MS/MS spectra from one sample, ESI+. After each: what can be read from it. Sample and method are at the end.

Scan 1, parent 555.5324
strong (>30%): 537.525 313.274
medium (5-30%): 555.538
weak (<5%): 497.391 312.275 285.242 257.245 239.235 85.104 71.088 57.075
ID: Composition C35H71O4+; not identified further. Retention 8.2 min.
Assigned peaks: 285.242 C17H33O3+; 313.274 C19H37O3+; 537.525 C35H69O3+; 555.538 C35H71O4+ precursor

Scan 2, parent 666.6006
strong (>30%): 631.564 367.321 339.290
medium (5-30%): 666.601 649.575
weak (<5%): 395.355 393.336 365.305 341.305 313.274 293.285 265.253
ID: diacylglycerol; DG 18:1_20:1; C41H76O5; [M+NH4]+. Retention 8.4 min.
Assigned peaks: 339.290 C21H39O3+; 367.321 C23H43O3+; 631.564 C41H75O4+; 649.575 C41H77O5+; 666.601 C41H80NO5+ precursor

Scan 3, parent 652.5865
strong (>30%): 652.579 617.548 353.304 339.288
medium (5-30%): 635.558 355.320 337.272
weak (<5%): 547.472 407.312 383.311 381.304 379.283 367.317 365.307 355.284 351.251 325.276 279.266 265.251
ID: Level 3: DG 18:1_19:1 | C40H74O5 | [M+NH4]+. Retention 8.2 min.
Assigned peaks: 337.272 C21H37O3+; 339.288 C21H39O3+; 353.304 C22H41O3+; 355.320 C22H43O3+; 617.548 C40H73O4+; 635.558 C40H75O5+

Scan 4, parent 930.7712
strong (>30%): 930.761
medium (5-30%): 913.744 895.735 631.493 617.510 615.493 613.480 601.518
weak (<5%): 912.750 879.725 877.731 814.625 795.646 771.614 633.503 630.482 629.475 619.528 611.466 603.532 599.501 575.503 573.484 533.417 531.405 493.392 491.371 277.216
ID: Tentative composition C57H104NO8+. Retention 8.5 min.
Assigned peaks: 277.216 C18H29O2+; 531.405 C33H55O5+; 533.417 C33H57O5+; 573.484 C37H65O4+; 575.503 C37H67O4+; 599.501 C39H67O4+; 601.518 C39H69O4+; 603.532 C39H71O4+; 613.480 C39H65O5+; 615.493 C39H67O5+; 617.510 C39H69O5+; 619.528 C39H71O5+; 629.475 C39H65O6+; 631.493 C39H67O6+; 771.614 C48H83O7+; 877.731 C57H97O6+; 895.735 C57H99O7+; 913.744 C57H101O8+

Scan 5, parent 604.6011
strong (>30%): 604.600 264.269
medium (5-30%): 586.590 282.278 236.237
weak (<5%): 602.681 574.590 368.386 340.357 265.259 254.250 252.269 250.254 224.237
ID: Composition C40H78NO2+; not identified further. Retention 8.4 min.
Assigned peaks: 224.237 C15H30N+; 236.237 C16H30N+; 250.254 C17H32N+; 252.269 C17H34N+; 254.250 C16H32NO+; 264.269 C18H34N+; 282.278 C18H36NO+; 574.590 C39H76NO+; 586.590 C40H76NO+; 604.600 C40H78NO2+ precursor

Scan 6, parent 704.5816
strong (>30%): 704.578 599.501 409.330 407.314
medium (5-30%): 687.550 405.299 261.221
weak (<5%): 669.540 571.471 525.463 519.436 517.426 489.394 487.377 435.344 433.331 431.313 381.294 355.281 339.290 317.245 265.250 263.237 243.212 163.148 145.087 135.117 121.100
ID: Level 3: TG 40:4 | C43H74O6 | [M+NH4]+. Retention 8.2 min.
Assigned peaks: 261.221 C18H29O+; 405.299 C25H41O4+; 407.314 C25H43O4+; 409.330 C25H45O4+; 433.331 C27H45O4+; 519.436 C33H59O4+; 571.471 C37H63O4+; 599.501 C39H67O4+; 669.540 C43H73O5+; 687.550 C43H75O6+; 704.578 C43H78NO6+ precursor

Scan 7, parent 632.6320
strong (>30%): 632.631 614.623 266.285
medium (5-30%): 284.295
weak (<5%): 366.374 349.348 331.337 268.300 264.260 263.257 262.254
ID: Composition C42H82NO2+; not identified further. Retention 8.5 min.
Assigned peaks: 266.285 C18H36N+; 284.295 C18H38NO+; 366.374 C24H48NO+; 614.623 C42H80NO+; 632.631 C42H82NO2+ precursor

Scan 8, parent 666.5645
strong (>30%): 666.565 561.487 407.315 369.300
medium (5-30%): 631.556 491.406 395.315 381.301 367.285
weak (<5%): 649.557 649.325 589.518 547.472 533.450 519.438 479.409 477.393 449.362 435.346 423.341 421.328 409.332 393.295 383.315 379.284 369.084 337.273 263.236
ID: Lipid: TG 37:2 (C40H72O6, [M+NH4]+). Retention 8.2 min.
Assigned peaks: 263.236 C18H31O+; 367.285 C22H39O4+; 369.300 C22H41O4+; 379.284 C23H39O4+; 381.301 C23H41O4+; 395.315 C24H43O4+; 407.315 C25H43O4+; 409.332 C25H45O4+; 421.328 C26H45O4+; 449.362 C28H49O4+; 477.393 C30H53O4+; 479.409 C30H55O4+; 491.406 C31H55O4+; 519.438 C33H59O4+; 547.472 C35H63O4+; 561.487 C36H65O4+; 589.518 C38H69O4+; 666.565 C40H76NO6+ precursor

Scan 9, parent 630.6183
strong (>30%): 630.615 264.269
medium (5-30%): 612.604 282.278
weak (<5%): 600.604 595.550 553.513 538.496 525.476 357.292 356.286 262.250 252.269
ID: Composition C42H80NO2+; not identified further. Retention 8.4 min.
Assigned peaks: 252.269 C17H34N+; 264.269 C18H34N+; 282.278 C18H36NO+; 600.604 C41H78NO+; 612.604 C42H78NO+; 630.615 C42H80NO2+ precursor

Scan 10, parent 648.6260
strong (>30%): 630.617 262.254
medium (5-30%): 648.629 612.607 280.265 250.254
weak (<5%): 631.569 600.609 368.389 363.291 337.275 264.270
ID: C42H82NO3+; most likely C42H81NO3 as [M+H]+. No structure assigned. Retention 8.5 min.
Assigned peaks: 250.254 C17H32N+; 262.254 C18H32N+; 280.265 C18H34NO+; 612.607 C42H78NO+; 630.617 C42H80NO2+; 648.629 C42H82NO3+ precursor

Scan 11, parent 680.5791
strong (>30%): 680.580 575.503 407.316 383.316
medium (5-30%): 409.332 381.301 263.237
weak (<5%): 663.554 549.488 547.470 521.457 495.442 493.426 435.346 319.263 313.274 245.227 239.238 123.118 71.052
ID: C41H78NO6+; most likely C41H74O6 as [M+NH4]+. No structure assigned. Retention 8.5 min.
Assigned peaks: 263.237 C18H31O+; 381.301 C23H41O4+; 383.316 C23H43O4+; 407.316 C25H43O4+; 409.332 C25H45O4+; 575.503 C37H67O4+; 680.580 C41H78NO6+ precursor

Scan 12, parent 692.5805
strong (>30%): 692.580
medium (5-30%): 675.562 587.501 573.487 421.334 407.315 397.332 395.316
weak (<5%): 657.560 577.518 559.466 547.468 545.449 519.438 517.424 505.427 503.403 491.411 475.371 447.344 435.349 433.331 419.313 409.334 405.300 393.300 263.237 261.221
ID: Lipid: TG 39:3 (C42H74O6, [M+NH4]+). Retention 8.3 min.
Assigned peaks: 261.221 C18H29O+; 263.237 C18H31O+; 393.300 C24H41O4+; 395.316 C24H43O4+; 397.332 C24H45O4+; 405.300 C25H41O4+; 407.315 C25H43O4+; 409.334 C25H45O4+; 419.313 C26H43O4+; 421.334 C26H45O4+; 433.331 C27H45O4+; 435.349 C27H47O4+; 447.344 C28H47O4+; 491.411 C31H55O4+; 505.427 C32H57O4+; 517.424 C33H57O4+; 519.438 C33H59O4+; 547.468 C35H63O4+; 573.487 C37H65O4+; 577.518 C37H69O4+; 587.501 C38H67O4+; 675.562 C42H75O6+; 692.580 C42H78NO6+ precursor

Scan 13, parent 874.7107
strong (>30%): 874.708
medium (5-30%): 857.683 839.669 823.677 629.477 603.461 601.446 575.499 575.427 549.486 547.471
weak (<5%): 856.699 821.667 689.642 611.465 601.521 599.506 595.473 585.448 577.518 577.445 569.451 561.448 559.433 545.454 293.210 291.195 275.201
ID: Composition C53H96NO8+; not identified further. Retention 8.3 min.
Assigned peaks: 275.201 C18H27O2+; 291.195 C18H27O3+; 293.210 C18H29O3+; 545.454 C35H61O4+; 547.471 C35H63O4+; 549.486 C35H65O4+; 559.433 C35H59O5+; 561.448 C35H61O5+; 575.427 C35H59O6+; 575.499 C37H67O4+; 577.445 C35H61O6+; 577.518 C37H69O4+; 585.448 C37H61O5+; 599.506 C39H67O4+; 601.446 C37H61O6+; 601.521 C39H69O4+; 603.461 C37H63O6+; 629.477 C39H65O6+; 689.642 C45H85O4+; 821.667 C53H89O6+; 839.669 C53H91O7+; 856.699 C53H94NO7+; 857.683 C53H93O8+; 874.708 C53H96NO8+ precursor

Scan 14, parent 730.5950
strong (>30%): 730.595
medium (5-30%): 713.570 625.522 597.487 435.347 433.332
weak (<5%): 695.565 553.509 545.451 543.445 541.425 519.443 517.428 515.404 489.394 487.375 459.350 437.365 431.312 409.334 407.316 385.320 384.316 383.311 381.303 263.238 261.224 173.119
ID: [M+NH4]+ of TG 42:5, C45H76O6 (rule-based lipid annotation). Retention 8.3 min.
Assigned peaks: 263.238 C18H31O+; 407.316 C25H43O4+; 431.312 C27H43O4+; 433.332 C27H45O4+; 435.347 C27H47O4+; 437.365 C27H49O4+; 459.350 C29H47O4+; 487.375 C31H51O4+; 489.394 C31H53O4+; 517.428 C33H57O4+; 519.443 C33H59O4+; 541.425 C35H57O4+; 543.445 C35H59O4+; 597.487 C39H65O4+; 625.522 C41H69O4+; 695.565 C45H75O5+; 713.570 C45H77O6+; 730.595 C45H80NO6+ precursor

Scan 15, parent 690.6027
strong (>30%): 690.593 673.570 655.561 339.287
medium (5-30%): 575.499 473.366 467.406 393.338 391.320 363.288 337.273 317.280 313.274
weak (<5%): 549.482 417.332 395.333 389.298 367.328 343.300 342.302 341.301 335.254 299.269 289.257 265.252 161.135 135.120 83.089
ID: Formula only (level 4): ion C43H80NO5+; adduct uncertain. Retention 8.2 min.
Assigned peaks: 313.274 C19H37O3+; 337.273 C21H37O3+; 339.287 C21H39O3+; 342.302 C20H40NO3+; 343.300 C24H39O+; 363.288 C23H39O3+; 391.320 C25H43O3+; 393.338 C25H45O3+; 467.406 C29H55O4+; 575.499 C37H67O4+; 655.561 C43H75O4+

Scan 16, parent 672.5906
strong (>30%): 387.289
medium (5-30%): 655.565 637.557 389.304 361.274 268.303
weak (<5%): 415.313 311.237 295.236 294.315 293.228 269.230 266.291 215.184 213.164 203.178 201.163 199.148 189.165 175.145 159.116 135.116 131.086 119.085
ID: C43H78NO4+; most likely C43H74O4 as [M+NH4]+. No structure assigned. Likely class: Glycerolipids. Retention 8.4 min.
Assigned peaks: 361.274 C23H37O3+; 387.289 C25H39O3+; 389.304 C25H41O3+; 637.557 C43H73O3+; 655.565 C43H75O4+

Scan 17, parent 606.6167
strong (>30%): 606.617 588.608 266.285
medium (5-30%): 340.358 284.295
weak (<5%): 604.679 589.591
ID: Composition C40H80NO2+; not identified further. Likely class: Sphingolipids. Retention 8.5 min.
Assigned peaks: 266.285 C18H36N+; 284.295 C18H38NO+; 340.358 C22H46NO+; 588.608 C40H78NO+; 606.617 C40H80NO2+ precursor

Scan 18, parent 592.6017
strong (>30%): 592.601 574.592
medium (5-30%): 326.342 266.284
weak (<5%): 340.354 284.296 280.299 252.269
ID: Composition C39H78NO2+; not identified further. Retention 8.2 min.
Assigned peaks: 252.269 C17H34N+; 266.284 C18H36N+; 284.296 C18H38NO+; 326.342 C21H44NO+; 574.592 C39H76NO+; 592.601 C39H78NO2+ precursor

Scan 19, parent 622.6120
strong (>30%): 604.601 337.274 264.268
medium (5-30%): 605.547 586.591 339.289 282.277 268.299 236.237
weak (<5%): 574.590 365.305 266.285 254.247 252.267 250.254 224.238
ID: ceramide; Cer 40:1;O2; C40H79NO3; [M+H]+. Retention 8.4 min.
Assigned peaks: 236.237 C16H30N+; 264.268 C18H34N+; 268.299 C18H38N+; 282.277 C18H36NO+; 337.274 C21H37O3+; 339.289 C21H39O3+; 586.591 C40H76NO+; 604.601 C40H78NO2+

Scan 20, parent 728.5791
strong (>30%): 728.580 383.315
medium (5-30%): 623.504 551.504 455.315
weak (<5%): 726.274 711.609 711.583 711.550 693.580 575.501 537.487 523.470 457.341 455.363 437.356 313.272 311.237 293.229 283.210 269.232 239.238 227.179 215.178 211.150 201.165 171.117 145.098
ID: C45H78NO6+; most likely C45H74O6 as [M+NH4]+. No structure assigned. Retention 8.3 min.
Assigned peaks: 239.238 C16H31O+; 311.237 C22H31O+; 313.272 C19H37O3+; 383.315 C23H43O4+; 455.315 C29H43O4+; 537.487 C34H65O4+; 551.504 C35H67O4+; 623.504 C41H67O4+; 711.550 C45H75O6+; 728.580 C45H78NO6+ precursor

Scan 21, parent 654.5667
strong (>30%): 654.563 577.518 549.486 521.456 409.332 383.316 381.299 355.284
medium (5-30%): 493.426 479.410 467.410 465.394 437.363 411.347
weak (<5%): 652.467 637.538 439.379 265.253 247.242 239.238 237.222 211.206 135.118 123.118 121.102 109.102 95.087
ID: Lipid: TG 36:1 (C39H72O6, [M+NH4]+). Retention 8.2 min.
Assigned peaks: 265.253 C18H33O+; 355.284 C21H39O4+; 381.299 C23H41O4+; 383.316 C23H43O4+; 409.332 C25H45O4+; 411.347 C25H47O4+; 437.363 C27H49O4+; 465.394 C29H53O4+; 467.410 C29H55O4+; 479.410 C30H55O4+; 493.426 C31H57O4+; 521.456 C33H61O4+; 549.486 C35H65O4+; 577.518 C37H69O4+; 637.538 C39H73O6+; 654.563 C39H76NO6+ precursor

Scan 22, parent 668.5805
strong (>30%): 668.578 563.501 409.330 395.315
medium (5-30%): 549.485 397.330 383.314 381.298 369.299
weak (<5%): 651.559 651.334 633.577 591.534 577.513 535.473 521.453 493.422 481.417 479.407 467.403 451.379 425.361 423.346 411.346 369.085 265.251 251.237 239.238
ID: [M+NH4]+ of TG 37:1, C40H74O6 (rule-based lipid annotation). Retention 8.5 min.
Assigned peaks: 369.299 C22H41O4+; 381.298 C23H41O4+; 383.314 C23H43O4+; 395.315 C24H43O4+; 397.330 C24H45O4+; 409.330 C25H45O4+; 423.346 C26H47O4+; 535.473 C34H63O4+; 549.485 C35H65O4+; 563.501 C36H67O4+; 668.578 C40H78NO6+ precursor

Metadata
Organism or sample type: Homo sapiens
Run details: method: positive ion mode; time: 7 days; material: white adipose tissue; dose: 1 uM
Title: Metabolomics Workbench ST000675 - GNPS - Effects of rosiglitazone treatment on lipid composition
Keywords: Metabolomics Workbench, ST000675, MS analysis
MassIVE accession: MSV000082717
